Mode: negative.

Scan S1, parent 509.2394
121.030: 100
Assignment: The ion is C26H37O10-. Energy setting: 27.5.

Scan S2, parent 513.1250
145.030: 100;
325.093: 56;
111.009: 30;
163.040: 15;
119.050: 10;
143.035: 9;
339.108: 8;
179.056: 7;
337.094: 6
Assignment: Peaks explained: 325.093 C15H17O8-, 163.040 C9H7O3-, 145.030 C9H5O2-, 111.009 C5H3O3-. The ion is C22H25O14-. Energy setting: 27.5.

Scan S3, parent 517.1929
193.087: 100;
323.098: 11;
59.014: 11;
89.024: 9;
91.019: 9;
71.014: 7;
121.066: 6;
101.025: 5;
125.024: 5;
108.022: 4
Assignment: Main product ions: 323.098 C12H19O10-, 193.087 C11H13O3-, 121.066 C8H9O-, 89.024 C3H5O3-, 71.014 C3H3O2-, 59.014 C2H3O2-. The ion is C23H33O13-. Class: Organooxygen compounds. Energy setting: 27.5.

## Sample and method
Study organism: Taxus wallichiana var. chinensis
Instrument: Q Exactive
Project: Reference metabolome of Taxus wallichiana var. chinensis, several tissues, redundant spectra removed
